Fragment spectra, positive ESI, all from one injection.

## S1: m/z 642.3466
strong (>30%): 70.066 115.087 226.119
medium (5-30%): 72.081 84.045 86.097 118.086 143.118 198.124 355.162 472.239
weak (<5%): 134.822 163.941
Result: C28H48N7O10+; most likely C28H47N7O10 as [M+H]+. No structure assigned. Retention 289 s.
Assigned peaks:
70.066 = C4H8N+
72.081 = C4H10N+
84.045 = C4H6NO+
86.097 = C5H12N+
115.087 = C5H11N2O+
118.086 = C5H12NO2+
143.118 = C7H15N2O+
198.124 = C9H16N3O2+
226.119 = C10H16N3O3+
355.162 = C15H23N4O6+
472.239 = C20H34N5O8+

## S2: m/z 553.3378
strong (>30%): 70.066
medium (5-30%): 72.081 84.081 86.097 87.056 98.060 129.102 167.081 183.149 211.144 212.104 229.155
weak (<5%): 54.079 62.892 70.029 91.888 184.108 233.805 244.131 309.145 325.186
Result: C26H45N6O7+; most likely C26H44N6O7 as [M+H]+. No structure assigned. Retention 288 s.
Assigned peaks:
70.066 = C4H8N+
72.081 = C4H10N+
84.081 = C5H10N+
86.097 = C5H12N+
87.056 = C3H7N2O+
98.060 = C5H8NO+
129.102 = C6H13N2O+
167.081 = C8H11N2O2+
183.149 = C10H19N2O+
184.108 = C8H14N3O2+
211.144 = C11H19N2O2+
212.104 = C9H14N3O3+
229.155 = C11H21N2O3+
325.186 = C15H25N4O4+

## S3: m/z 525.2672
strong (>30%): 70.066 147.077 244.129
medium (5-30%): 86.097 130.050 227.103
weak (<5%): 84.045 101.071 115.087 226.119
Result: The ion is C23H37N6O8+. Class: Polypeptides. Retention 286 s.
Assigned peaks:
70.066 = C4H8N+
86.097 = C5H12N+
115.087 = C5H11N2O+
130.050 = C5H8NO3+
147.077 = C5H11N2O3+
227.103 = C10H15N2O4+
244.129 = C10H18N3O4+

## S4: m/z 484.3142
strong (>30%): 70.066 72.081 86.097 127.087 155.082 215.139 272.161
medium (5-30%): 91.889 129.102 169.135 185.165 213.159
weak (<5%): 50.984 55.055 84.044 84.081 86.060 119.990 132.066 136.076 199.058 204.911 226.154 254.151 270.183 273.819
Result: C23H42N5O6+; most likely C23H41N5O6 as [M+H]+. No structure assigned. Class: Polypeptides. Retention 290 s.
Structure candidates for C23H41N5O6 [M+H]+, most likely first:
0.47 CC(C)CC(NC(=O)C(N)C(C)C)C(=O)NCC(=O)N1CCCC1C(=O)NC(C(=O)O)C(C)C
0.04 CCC(C)C(NC(=O)C(N)C(C)C)C(=O)NCC(=O)N1CCCC1C(=O)NC(C(=O)O)C(C)C (in silico)
0.04 CCC(C)C(N)C(=O)NC(C(=O)NCC(=O)N1CCCC1C(=O)NC(C(=O)O)C(C)C)C(C)C (in silico)
0.45 not listed
Assigned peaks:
70.066 = C4H8N+
72.081 = C4H10N+
84.081 = C5H10N+
86.097 = C5H12N+
127.087 = C6H11N2O+
129.102 = C6H13N2O+
132.066 = C5H10NO3+
155.082 = C7H11N2O2+
169.135 = C9H17N2O+
185.165 = C10H21N2O+
213.159 = C11H21N2O2+
215.139 = C10H19N2O3+
254.151 = C12H20N3O3+
272.161 = C12H22N3O4+

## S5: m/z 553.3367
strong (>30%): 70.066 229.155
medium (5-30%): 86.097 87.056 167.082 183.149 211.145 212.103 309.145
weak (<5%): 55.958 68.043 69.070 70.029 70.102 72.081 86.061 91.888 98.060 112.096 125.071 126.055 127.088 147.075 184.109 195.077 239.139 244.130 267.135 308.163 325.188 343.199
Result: C26H45N6O7+; most likely C26H44N6O7 as [M+H]+. No structure assigned. Retention 294 s.
Assigned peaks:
70.066 = C4H8N+
72.081 = C4H10N+
86.097 = C5H12N+
87.056 = C3H7N2O+
167.082 = C8H11N2O2+
183.149 = C10H19N2O+
211.145 = C11H19N2O2+
212.103 = C9H14N3O3+
229.155 = C11H21N2O3+
309.145 = C15H21N2O5+
325.188 = C15H25N4O4+

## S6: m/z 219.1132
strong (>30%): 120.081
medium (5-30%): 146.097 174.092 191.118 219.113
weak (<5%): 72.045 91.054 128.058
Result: The ion is C12H15N2O2+. Class: Carboxylic acids and derivatives. Retention 294 s.
Structure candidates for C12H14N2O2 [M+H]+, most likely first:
0.46 Cyclo(L-Phe-Ala), CC1NC(=O)C(Cc2ccccc2)NC1=O
0.54 not listed
Assigned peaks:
120.081 = C8H10N+ (C4H5NO2 lost)
146.097 = C10H12N+ (C2H3NO2 lost)
174.092 = C11H12NO+ (CH3NO lost)
191.118 = C11H15N2O+ (CO lost)
219.113 = C12H15N2O2+ precursor

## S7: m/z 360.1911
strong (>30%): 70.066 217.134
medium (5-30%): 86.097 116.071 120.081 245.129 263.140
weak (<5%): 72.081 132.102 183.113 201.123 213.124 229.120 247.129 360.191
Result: C19H26N3O4+; most likely C19H25N3O4 as [M+H]+. No structure assigned. Class: Polypeptides. Retention 289 s.
Structure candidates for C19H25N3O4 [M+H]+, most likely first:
0.52 Phe-Pro-Pro, NC(Cc1ccccc1)C(=O)N1CCCC1C(=O)N1CCCC1C(=O)O
0.48 not listed
Assigned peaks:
70.066 = C4H8N+
86.097 = C5H12N+
116.071 = C5H10NO2+
120.081 = C8H10N+
217.134 = C13H17N2O+
245.129 = C14H17N2O2+
263.140 = C14H19N2O3+ (C5H7NO lost)
360.191 = C19H26N3O4+ precursor

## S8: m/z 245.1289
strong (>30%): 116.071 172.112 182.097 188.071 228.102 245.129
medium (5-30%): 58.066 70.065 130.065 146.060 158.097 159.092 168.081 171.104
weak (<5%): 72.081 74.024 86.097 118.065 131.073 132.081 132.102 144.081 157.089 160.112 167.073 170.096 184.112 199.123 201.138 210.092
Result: The ion is C14H17N2O2+. Class: Harmala alkaloids. Retention 291 s.
Assigned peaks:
58.066 = C3H8N+
70.065 = C4H8N+
74.024 = C2H4NO2+
116.071 = C5H10NO2+
130.065 = C9H8N+
144.081 = C10H10N+
146.060 = C9H8NO+ (C5H9NO lost)
158.097 = C11H12N+ (C3H5NO2 lost)
159.092 = C10H11N2+ (C4H6O2 lost)
168.081 = C12H10N+ (C2H7NO2 lost)
171.104 = C12H13N+•
172.112 = C12H14N+ (C2H3NO2 lost)
182.097 = C13H12N+ (CH5NO2 lost)
188.071 = C11H10NO2+ (C3H7N lost)
228.102 = C14H14NO2+ (NH3 lost)
245.129 = C14H17N2O2+ precursor

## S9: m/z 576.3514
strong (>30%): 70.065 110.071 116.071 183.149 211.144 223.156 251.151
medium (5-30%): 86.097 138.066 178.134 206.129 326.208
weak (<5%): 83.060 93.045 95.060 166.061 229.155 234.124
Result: C28H46N7O6+; most likely C28H45N7O6 as [M+H]+. No structure assigned. Class: Polypeptides. Retention 289 s.
Structure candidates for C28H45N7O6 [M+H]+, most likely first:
0.30 CC(C)CC(NC(=O)C1CCCN1C(=O)C(CC(C)C)NC(=O)C(N)Cc1cnc[nH]1)C(=O)N1CCCC1C(=O)O
0.04 CC(C)CC(N)C(=O)NC(Cc1cnc[nH]1)C(=O)N1CCCC1C(=O)NC(CC(C)C)C(=O)N1CCCC1C(=O)O (in silico)
0.66 not listed
Assigned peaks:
70.065 = C4H8N+
86.097 = C5H12N+
110.071 = C5H8N3+
116.071 = C5H10NO2+
138.066 = C6H8N3O+
166.061 = C7H8N3O2+
178.134 = C10H16N3+
183.149 = C10H19N2O+
206.129 = C11H16N3O+
211.144 = C11H19N2O2+
223.156 = C11H19N4O+
251.151 = C12H19N4O2+
326.208 = C16H28N3O4+

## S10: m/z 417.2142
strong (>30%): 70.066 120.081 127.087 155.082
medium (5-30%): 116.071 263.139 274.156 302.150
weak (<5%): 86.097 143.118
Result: C21H29N4O5+; most likely C21H28N4O5 as [M+H]+. No structure assigned. Class: Polypeptides. Retention 298 s.
Structure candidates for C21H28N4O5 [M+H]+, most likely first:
0.21 NCC(=O)N1CCCC1C(=O)NC(Cc1ccccc1)C(=O)N1CCCC1C(=O)O (in silico)
0.79 not listed
Assigned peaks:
70.066 = C4H8N+
116.071 = C5H10NO2+
120.081 = C8H10N+
127.087 = C6H11N2O+
155.082 = C7H11N2O2+
263.139 = C14H19N2O3+
274.156 = C15H20N3O2+
302.150 = C16H20N3O3+

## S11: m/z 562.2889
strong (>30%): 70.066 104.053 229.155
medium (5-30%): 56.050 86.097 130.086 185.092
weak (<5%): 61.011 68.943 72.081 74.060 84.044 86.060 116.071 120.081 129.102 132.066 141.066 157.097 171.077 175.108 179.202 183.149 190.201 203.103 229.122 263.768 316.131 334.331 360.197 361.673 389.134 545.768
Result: C24H44N5O8S+; most likely C24H43N5O8S as [M+H]+. No structure assigned. Retention 296 s.
Structure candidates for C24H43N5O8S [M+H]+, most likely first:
0.07 CSCCC(NC(=O)C(NC(=O)C(N)C(C)O)C(C)O)C(=O)N1CCCC1C(=O)NC(CC(C)C)C(=O)O (in silico)
0.05 CCC(C)C(NC(=O)C1CCCN1C(=O)C(CCSC)NC(=O)C(NC(=O)C(N)C(C)O)C(C)O)C(=O)O (in silico)
0.88 not listed
Assigned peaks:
56.050 = C3H6N+
70.066 = C4H8N+
86.097 = C5H12N+
104.053 = C4H10NS+
130.086 = C6H12NO2+
141.066 = C6H9N2O2+
185.092 = C8H13N2O3+
203.103 = C8H15N2O4+
229.155 = C11H21N2O3+

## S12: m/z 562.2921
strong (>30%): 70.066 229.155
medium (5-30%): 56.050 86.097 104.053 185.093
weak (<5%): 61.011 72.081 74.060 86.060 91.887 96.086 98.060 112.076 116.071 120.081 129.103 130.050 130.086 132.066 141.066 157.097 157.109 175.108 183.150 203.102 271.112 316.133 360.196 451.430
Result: The ion is C24H44N5O8S+. Retention 293 s.
Assigned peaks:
56.050 = C3H6N+
70.066 = C4H8N+
86.097 = C5H12N+
104.053 = C4H10NS+
141.066 = C6H9N2O2+
185.093 = C8H13N2O3+
229.155 = C11H21N2O3+

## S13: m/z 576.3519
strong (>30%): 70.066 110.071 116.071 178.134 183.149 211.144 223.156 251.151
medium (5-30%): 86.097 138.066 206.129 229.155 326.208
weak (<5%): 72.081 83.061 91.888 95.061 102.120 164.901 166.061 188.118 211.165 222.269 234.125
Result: C28H46N7O6+; most likely C28H45N7O6 as [M+H]+. No structure assigned. Class: Polypeptides. Retention 295 s.
Structure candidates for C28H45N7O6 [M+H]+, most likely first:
0.30 CC(C)CC(NC(=O)C1CCCN1C(=O)C(CC(C)C)NC(=O)C(N)Cc1cnc[nH]1)C(=O)N1CCCC1C(=O)O
0.04 CC(C)CC(N)C(=O)NC(Cc1cnc[nH]1)C(=O)N1CCCC1C(=O)NC(CC(C)C)C(=O)N1CCCC1C(=O)O (in silico)
0.66 not listed
Assigned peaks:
70.066 = C4H8N+
86.097 = C5H12N+
110.071 = C5H8N3+
116.071 = C5H10NO2+
138.066 = C6H8N3O+
178.134 = C10H16N3+
183.149 = C10H19N2O+
206.129 = C11H16N3O+
211.144 = C11H19N2O2+
223.156 = C11H19N4O+
229.155 = C11H21N2O3+
251.151 = C12H19N4O2+

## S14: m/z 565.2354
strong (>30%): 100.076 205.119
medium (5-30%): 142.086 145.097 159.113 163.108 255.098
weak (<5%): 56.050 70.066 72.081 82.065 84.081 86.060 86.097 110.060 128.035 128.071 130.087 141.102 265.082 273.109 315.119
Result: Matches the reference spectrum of Aerobactin. Formula C22H36N4O13, ion [M+H]+, structure CC(=O)N(O)CCCCC(NC(=O)CC(O)(CC(=O)NC(CCCCN(O)C(C)=O)C(=O)O)C(=O)O)C(=O)O. Class: Organic acids and derivatives / Carboxylic acids and derivatives. Retention 288 s.
Assigned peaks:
82.065 = C5H8N+
84.081 = C5H10N+
100.076 = C5H10NO+
110.060 = C6H8NO+
128.035 = C5H6NO3+
128.071 = C6H10NO2+
130.087 = C6H12NO2+ (piece *CCCCN(O)C(C)=O)
141.102 = C7H13N2O+
142.086 = C7H12NO2+
145.097 = C6H13N2O2+
159.113 = C7H15N2O2+
163.108 = C6H15N2O3+
205.119 = C8H17N2O4+ (piece *NC(CCCCN(O)C(C)=O)C(=O)O)
255.098 = C11H15N2O5+
265.082 = C12H13N2O5+
273.109 = C11H17N2O6+
315.119 = C13H19N2O7+

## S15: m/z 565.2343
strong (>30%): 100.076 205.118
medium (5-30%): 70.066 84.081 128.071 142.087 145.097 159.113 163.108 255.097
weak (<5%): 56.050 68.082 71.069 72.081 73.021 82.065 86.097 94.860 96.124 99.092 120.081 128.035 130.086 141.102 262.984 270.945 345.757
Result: Level 3: C22H36N4O13 | [M+H]+ | Aerobactin or isomer | CC(=O)N(O)CCCCC(NC(=O)CC(O)(CC(=O)NC(CCCCN(O)C(C)=O)C(=O)O)C(=O)O)C(=O)O. Compound class: Organic acids and derivatives > Carboxylic acids and derivatives. Retention 295 s.
Assigned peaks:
82.065 = C5H8N+
84.081 = C5H10N+
99.092 = C5H11N2+
100.076 = C5H10NO+
128.035 = C5H6NO3+
128.071 = C6H10NO2+
130.086 = C6H12NO2+
141.102 = C7H13N2O+
142.087 = C7H12NO2+
145.097 = C6H13N2O2+
159.113 = C7H15N2O2+
163.108 = C6H15N2O3+
205.118 = C8H17N2O4+
255.097 = C11H15N2O5+

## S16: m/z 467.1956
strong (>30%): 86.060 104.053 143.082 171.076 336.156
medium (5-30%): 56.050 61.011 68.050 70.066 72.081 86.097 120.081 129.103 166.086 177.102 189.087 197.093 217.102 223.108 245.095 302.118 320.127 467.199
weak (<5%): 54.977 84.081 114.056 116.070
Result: C21H31N4O6S+; most likely C21H30N4O6S as [M+H]+. No structure assigned. Class: Carboxylic acids and derivatives. Retention 293 s.
Structure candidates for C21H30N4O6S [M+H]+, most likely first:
0.22 CSCCC(N)C(=O)N1CC(O)CC1C(=O)NCC(=O)NC(Cc1ccccc1)C(=O)O (in silico)
0.78 not listed
Assigned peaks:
56.050 = C3H6N+
61.011 = C2H5S+
68.050 = C4H6N+
70.066 = C4H8N+
72.081 = C4H10N+
86.060 = C4H8NO+
86.097 = C5H12N+
104.053 = C4H10NS+
114.056 = C5H8NO2+
116.070 = C5H10NO2+
120.081 = C8H10N+
129.103 = C6H13N2O+
143.082 = C6H11N2O2+
166.086 = C9H12NO2+
171.076 = C7H11N2O3+
177.102 = C10H13N2O+
189.087 = C7H13N2O4+
197.093 = C9H13N2O3+
223.108 = C11H15N2O3+
336.156 = C16H22N3O5+
467.199 = C21H31N4O6S+ precursor

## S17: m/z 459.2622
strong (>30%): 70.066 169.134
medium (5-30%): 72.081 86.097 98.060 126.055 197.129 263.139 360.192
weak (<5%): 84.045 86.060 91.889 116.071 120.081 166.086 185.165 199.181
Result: C24H35N4O5+; most likely C24H34N4O5 as [M+H]+. No structure assigned. Class: Polypeptides. Retention 295 s.
Structure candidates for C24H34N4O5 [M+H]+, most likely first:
0.21 CC(C)C(N)C(=O)N1CCCC1C(=O)N1CCCC1C(=O)NC(Cc1ccccc1)C(=O)O (in silico)
0.79 not listed
Assigned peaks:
70.066 = C4H8N+
72.081 = C4H10N+
86.097 = C5H12N+
98.060 = C5H8NO+
126.055 = C6H8NO2+
169.134 = C9H17N2O+
197.129 = C10H17N2O2+
263.139 = C14H19N2O3+
360.192 = C19H26N3O4+ (C5H9NO lost)

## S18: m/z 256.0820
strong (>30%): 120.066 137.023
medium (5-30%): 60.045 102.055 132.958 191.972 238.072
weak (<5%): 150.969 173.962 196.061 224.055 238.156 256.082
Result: Putatively methyl 2-[(2,3-dihydroxybenzoyl)amino]-3-hydroxypropanoate (C11H13NO6, [M+H]+): COC(=O)C(CO)N=C(O)c1cccc(O)c1O. Belongs to Benzenoids / Benzene and substituted derivatives. Retention 290 s.
Assigned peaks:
60.045 = C2H6NO+
102.055 = C4H8NO2+
120.066 = C4H10NO3+
137.023 = C7H5O3+
238.072 = C11H12NO5+ (H2O lost)
256.082 = C11H14NO6+ precursor

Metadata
Source given for the study: 818|Bacteroides thetaiotaomicron
Instrument: Q Exactive
Study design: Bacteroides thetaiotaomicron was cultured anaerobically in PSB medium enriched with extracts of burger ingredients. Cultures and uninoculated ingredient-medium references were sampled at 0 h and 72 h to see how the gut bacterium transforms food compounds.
Treatment: Beef extract
Method: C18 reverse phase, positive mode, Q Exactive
Extract: C18 SPE, methanol-water (1:1)
Time: 72 h
Medium: PSB
Title: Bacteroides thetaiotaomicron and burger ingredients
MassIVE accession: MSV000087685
